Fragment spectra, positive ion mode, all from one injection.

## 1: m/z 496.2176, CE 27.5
> 60 %: 121.0651 [C8H9O+],496.2177 [C24H34NO10+ (precursor)] | 5–25 %: 99.0448 [C5H7O2+],398.1792 | ≤ 5 %: 150.0916 [C9H12NO+]
Ion formula probably C24H34NO10+. (p = 0.64).

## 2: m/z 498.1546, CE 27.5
> 60 %: 498.1551 [C29H24NO7+ (precursor)] | 25–60 %: 176.0706 [C10H10NO2+] | 5–25 %: 466.1279 [C28H20NO6+ (loss of CH4O)],319.0832 [C19H13NO4+•],454.1272 [C27H20NO6+ (loss of C2H4O)],335.0778 [C19H13NO5+•],289.0728 [C18H11NO3+•] | ≤ 5 %: 483.1311,482.1237 [C28H20NO7+ (loss of CH4)],320.0916 [C19H14NO4+ (loss of C10H10O3)],470.1594 [C28H24NO6+ (loss of CO)],318.0755 [C19H12NO4+ (loss of C10H12O3)],438.1333 [C27H20NO5+ (loss of C2H4O2)],453.1212
Ion formula C29H24NO7+; adduct and structure open. (p = 0.98).

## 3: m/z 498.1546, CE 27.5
> 60 %: 498.1554 [C29H24NO7+ (precursor)] | 5–25 %: 466.1288 [C28H20NO6+ (loss of CH4O)],290.0809 [C18H12NO3+],319.0837 [C19H13NO4+•],318.0760 [C19H12NO4+ (loss of C10H12O3)],454.1284 [C27H20NO6+ (loss of C2H4O)],335.0792 [C19H13NO5+•],289.0732 [C18H11NO3+•] | ≤ 5 %: 483.1313 [C28H21NO7+•],482.1239 [C28H20NO7+ (loss of CH4)],190.0500 [C10H8NO3+],320.0891,470.1624,453.1220 [C27H19NO6+•],438.1357 [C27H20NO5+ (loss of C2H4O2)],291.0894 [C18H13NO3+•],351.0736 [C19H13NO6+•],364.0815 [C20H14NO6+ (loss of C9H10O)],334.1085 [C20H16NO4+ (loss of C9H8O3)],335.1123,426.1356 [C26H20NO5+ (loss of C3H4O2)],277.0730
Ion formula C29H24NO7+; adduct and structure open. (p = 0.98).

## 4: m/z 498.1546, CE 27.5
> 60 %: 334.1071 [C20H16NO4+ (loss of C9H8O3)] | 25–60 %: 319.0836 [C19H13NO4+•],498.1545 [C29H24NO7+ (precursor)] | 5–25 %: 318.0756 [C19H12NO4+ (loss of C10H12O3)],290.0810 [C18H12NO3+],304.0598 [C18H10NO4+ (loss of C11H14O3)]
Ion formula C29H24NO7+; adduct and structure open. Likely class: Benzophenanthridine alkaloids. (p = 0.96).

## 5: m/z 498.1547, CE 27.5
> 60 %: 334.1073 [C20H16NO4+ (loss of C9H8O3)] | 25–60 %: 319.0838 [C19H13NO4+•],498.1549 [C29H24NO7+ (precursor)] | 5–25 %: 318.0767 [C19H12NO4+ (loss of C10H12O3)],290.0815 [C18H12NO3+],304.0612 [C18H10NO4+ (loss of C11H14O3)] | ≤ 5 %: 332.0926 [C20H14NO4+ (loss of C9H10O3)]
Ion formula C29H24NO7+; adduct and structure open. Likely class: Benzophenanthridine alkaloids. (p = 0.96).

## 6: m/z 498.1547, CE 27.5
> 60 %: 334.1073 [C20H16NO4+ (loss of C9H8O3)] | 25–60 %: 319.0838 [C19H13NO4+•],498.1549 [C29H24NO7+ (precursor)] | 5–25 %: 318.0767 [C19H12NO4+ (loss of C10H12O3)],290.0815 [C18H12NO3+],304.0612 [C18H10NO4+ (loss of C11H14O3)] | ≤ 5 %: 332.0926 [C20H14NO4+ (loss of C9H10O3)]
Ion formula C29H24NO7+; adduct and structure open. Likely class: Benzophenanthridine alkaloids. (p = 0.96).

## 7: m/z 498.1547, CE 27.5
> 60 %: 334.1073 [C20H16NO4+ (loss of C9H8O3)] | 25–60 %: 319.0838 [C19H13NO4+•],498.1549 [C29H24NO7+ (precursor)] | 5–25 %: 318.0767 [C19H12NO4+ (loss of C10H12O3)],290.0815 [C18H12NO3+],304.0612 [C18H10NO4+ (loss of C11H14O3)] | ≤ 5 %: 332.0926 [C20H14NO4+ (loss of C9H10O3)]
Ion formula C29H24NO7+; adduct and structure open. Likely class: Benzophenanthridine alkaloids. (p = 0.96).

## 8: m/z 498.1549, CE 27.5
> 60 %: 498.1547 [C29H24NO7+ (precursor)] | 5–25 %: 466.1282 [C28H20NO6+ (loss of CH4O)],319.0841 [C19H13NO4+•],335.0767,289.0736 [C18H11NO3+•],454.1287 [C27H20NO6+ (loss of C2H4O)] | ≤ 5 %: 176.0706 [C10H10NO2+],483.1320 [C28H21NO7+•],334.1085 [C20H16NO4+ (loss of C9H8O3)],482.1245 [C28H20NO7+ (loss of CH4)],318.0757 [C19H12NO4+ (loss of C10H12O3)],470.1593 [C28H24NO6+ (loss of CO)],320.0912 [C19H14NO4+ (loss of C10H10O3)],336.1235 [C20H18NO4+ (loss of C9H6O3)],291.0884 [C18H13NO3+•],335.1115,438.1318,453.1218,426.1309,137.0597 [C8H9O2+],277.0736,307.0836
Ion formula C29H24NO7+; adduct and structure open. (p = 0.98).

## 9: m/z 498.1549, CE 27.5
> 60 %: 498.1549 [C29H24NO7+ (precursor)] | 25–60 %: 176.0707 [C10H10NO2+] | 5–25 %: 319.0838 [C19H13NO4+•],466.1290 [C28H20NO6+ (loss of CH4O)],335.0787 [C19H13NO5+•],454.1286 [C27H20NO6+ (loss of C2H4O)] | ≤ 5 %: 290.0810 [C18H12NO3+],318.0757 [C19H12NO4+ (loss of C10H12O3)],289.0725,482.1223 [C28H20NO7+ (loss of CH4)],483.1290,174.0547 [C10H8NO2+],320.0909 [C19H14NO4+ (loss of C10H10O3)],453.1215
Ion formula C29H24NO7+; adduct and structure open. (p = 0.98).

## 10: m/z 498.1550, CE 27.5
> 60 %: 334.1073 [C20H16NO4+ (loss of C9H8O3)],498.1556 [C29H24NO7+ (precursor)] | 25–60 %: 319.0837 [C19H13NO4+•] | 5–25 %: 318.0763 [C19H12NO4+ (loss of C10H12O3)],290.0814 [C18H12NO3+],304.0609 [C18H10NO4+ (loss of C11H14O3)]
Ion formula C29H24NO7+; adduct and structure open. Likely class: Benzophenanthridine alkaloids. (p = 0.96).

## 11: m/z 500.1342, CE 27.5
> 60 %: 500.1317 [C28H22NO8+ (precursor)] | 5–25 %: 334.1069 [C20H16NO4+ (loss of C8H6O4)],442.0906 [C25H16NO7+ (loss of C3H6O)],457.1164 [C26H19NO7+•],319.0837 [C19H13NO4+•],484.0995,320.0919 [C19H14NO4+ (loss of C9H8O4)],174.0550 [C10H8NO2+],440.1118 [C26H18NO6+ (loss of C2H4O2)],470.0782 | ≤ 5 %: 468.1059,456.1062 [C26H18NO7+ (loss of C2H4O)],188.0339 [C10H6NO3+],336.1209,337.0886,187.0623,485.1020,318.0734,336.0832,323.0781,424.0840,290.0793
Likely formula C28H21NO8 ([M+H]+, ion C28H22NO8+). (p = 0.94).

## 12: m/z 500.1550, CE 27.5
> 60 %: 338.1022 [C19H16NO5+ (loss of C6H10O5)] | 25–60 %: 500.1490,323.0784 [C18H13NO5+•] | 5–25 %: 338.1385 [C20H20NO4+ (loss of C5H6O6)],323.1151 | ≤ 5 %: 322.1070 [C19H16NO4+ (loss of C6H10O6)],121.0649 [C8H9O+]
Ion formula probably C25H26NO10+. (p = 0.73).

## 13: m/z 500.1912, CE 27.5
> 60 %: 338.1386 [C20H20NO4+ (loss of C6H10O5)] | 25–60 %: 500.1922 [C26H30NO9+ (precursor)],323.1149 [C19H17NO4+•] | 5–25 %: 294.1123 [C18H16NO3+],322.1074 [C19H16NO4+ (loss of C7H14O5)],308.0910 [C18H14NO4+ (loss of C8H16O5)]
Ion formula C26H30NO9+; adduct and structure open. (p = 0.99).

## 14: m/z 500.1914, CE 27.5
> 60 %: 338.1386 [C20H20NO4+ (loss of C6H10O5)],500.1919 [C26H30NO9+ (precursor)] | 25–60 %: 323.1151 [C19H17NO4+•] | 5–25 %: 322.1072 [C19H16NO4+ (loss of C7H14O5)],294.1125 [C18H16NO3+],308.0917 [C18H14NO4+ (loss of C8H16O5)]
Ion formula C26H30NO9+; adduct and structure open. (p = 0.99).

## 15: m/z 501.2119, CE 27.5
> 60 %: 223.0603 [C11H11O5+] | 25–60 %: 178.0625 [C10H10O3+•],163.0390 [C9H7O3+],207.0654 [C11H11O4+],175.0390 [C10H7O3+],209.0813 [C11H13O4+],179.0706 [C10H11O3+],181.0860 [C10H13O3+] | 5–25 %: 205.0497 [C11H9O4+],177.0543 [C10H9O3+],166.0622 [C9H10O3+•],147.0443 [C9H7O2+],194.0936 [C11H14O3+•],399.1431 [C22H23O7+ (loss of C5H10O2)],135.0442 [C8H7O2+],119.0496 [C8H7O+],145.0285 [C9H5O2+],417.1547 [C22H25O8+ (loss of C5H8O)],501.2121 [C27H33O9+ (precursor)],91.0547 [C7H7+],320.0916,151.0760 [C9H11O2+]
Ion formula C27H33O9+; adduct and structure open. (p = 0.99).

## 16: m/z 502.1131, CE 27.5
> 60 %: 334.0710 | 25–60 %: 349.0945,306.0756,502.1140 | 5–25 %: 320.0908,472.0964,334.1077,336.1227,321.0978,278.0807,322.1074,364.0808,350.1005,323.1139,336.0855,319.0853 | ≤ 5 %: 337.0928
No annotation.

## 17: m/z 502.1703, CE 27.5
> 60 %: 340.1178 [C19H18NO5+ (loss of C6H10O5)] | 25–60 %: 502.1709 [C25H28NO10+ (precursor)]
Ion formula C25H28NO10+; adduct and structure open. (p = 0.99).

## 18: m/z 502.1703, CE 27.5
> 60 %: 340.1178 [C19H18NO5+ (loss of C6H10O5)] | 25–60 %: 502.1709 [C25H28NO10+ (precursor)]
Ion formula C25H28NO10+; adduct and structure open. (p = 0.99).

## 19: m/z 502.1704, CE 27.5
> 60 %: 325.0943 [C18H15NO5+•],340.1178 [C19H18NO5+ (loss of C6H10O5)],502.1705 [C25H28NO10+ (precursor)] | 25–60 %: 310.0708 [C17H12NO5+ (loss of C8H16O5)] | ≤ 5 %: 296.0916 [C17H14NO4+]
Likely formula C25H27NO10 ([M+H]+, ion C25H28NO10+). (p = 0.91).

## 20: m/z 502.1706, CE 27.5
> 60 %: 325.0942 [C18H15NO5+•],502.1707 [C25H28NO10+ (precursor)],340.1177 [C19H18NO5+ (loss of C6H10O5)] | 25–60 %: 310.0705 [C17H12NO5+ (loss of C8H16O5)] | 5–25 %: 322.1073 [C19H16NO4+ (loss of C6H12O6)] | ≤ 5 %: 307.0855,296.0907
Likely formula C25H27NO10 ([M+H]+, ion C25H28NO10+). (p = 0.90).

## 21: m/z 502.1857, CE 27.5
> 60 %: 502.1857 [C29H28NO7+ (precursor)],294.1122 [C18H16NO3+] | 25–60 %: 322.1071 [C19H16NO4+ (loss of C10H12O3)] | 5–25 %: 486.1561 [C28H24NO7+ (loss of CH4)],279.0885 [C17H13NO3+•],458.1586 [C27H24NO6+ (loss of C2H4O)],487.1611,472.1383 [C27H22NO7+ (loss of C2H6)] | ≤ 5 %: 250.0866 [C16H12NO2+]
Ion formula C29H28NO7+; adduct and structure open. (p = 0.96).

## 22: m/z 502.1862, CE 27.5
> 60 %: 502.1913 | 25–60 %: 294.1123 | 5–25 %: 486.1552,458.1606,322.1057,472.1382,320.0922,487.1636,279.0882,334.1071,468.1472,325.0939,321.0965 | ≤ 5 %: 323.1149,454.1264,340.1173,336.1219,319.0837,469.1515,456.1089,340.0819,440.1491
No annotation.

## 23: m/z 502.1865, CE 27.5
> 60 %: 502.1866 [C29H28NO7+ (precursor)],294.1123 [C18H16NO3+] | 5–25 %: 486.1547 [C28H24NO7+ (loss of CH4)],458.1605 [C27H24NO6+ (loss of C2H4O)],322.1052 [C16H18O7+•],487.1635 [C28H25NO7+•],279.0887 [C17H13NO3+•],472.1383 [C27H22NO7+ (loss of C2H6)],334.1074 [C20H16NO4+ (loss of C9H12O3)] | ≤ 5 %: 321.0960 [C16H17O7+ (loss of C13H11N)],336.1224 [C20H18NO4+ (loss of C9H10O3)],278.0812 [C17H12NO3+],470.1603 [C28H24NO6+ (loss of CH4O)]
Ion formula C29H28NO7+; adduct and structure open. (p = 0.96).

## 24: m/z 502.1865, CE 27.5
> 60 %: 322.1073 [C19H16NO4+ (loss of C10H12O3)],502.1890 [C29H28NO7+ (precursor)],294.1124 [C18H16NO3+] | 5–25 %: 336.1232 [C20H18NO4+ (loss of C9H10O3)],320.1280 [C20H18NO3+ (loss of C9H10O4)],323.1156,325.0943,320.0914 [C19H14NO4+ (loss of C10H14O3)] | ≤ 5 %: 340.1175 [C19H18NO5+ (loss of C10H10O2)],321.0992
Ion formula C29H28NO7+; adduct and structure open. (p = 0.96).

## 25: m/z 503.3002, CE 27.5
> 60 %: 99.0444 [C5H7O2+],503.2982 [C29H43O7+ (precursor)],105.0704 [C8H9+],81.0705 [C6H9+],119.0853 [C9H11+],133.1013 [C10H13+] | 25–60 %: 91.0548 [C7H7+],67.0550 [C5H7+],81.0343 [C5H5O+],93.0704 [C7H9+],485.2878,95.0860 [C7H11+],107.0860 [C8H11+],369.2433 [C24H33O3+ (loss of C5H10O4)],131.0858 [C10H11+],145.1011 [C11H13+] | 5–25 %: 121.1015 [C9H13+],69.0342 [C4H5O+],69.0709 [C5H9+],157.1008 [C12H13+],79.0549 [C6H7+],85.0655 [C5H9O+]
Ion formula C29H43O7+; adduct and structure open. (p = 0.95).

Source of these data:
Source given for the study: Coptis chinensis
Instrument: Q Exactive
Title: Reference metabolome of Coptis chinensis, several tissues, redundant spectra removed
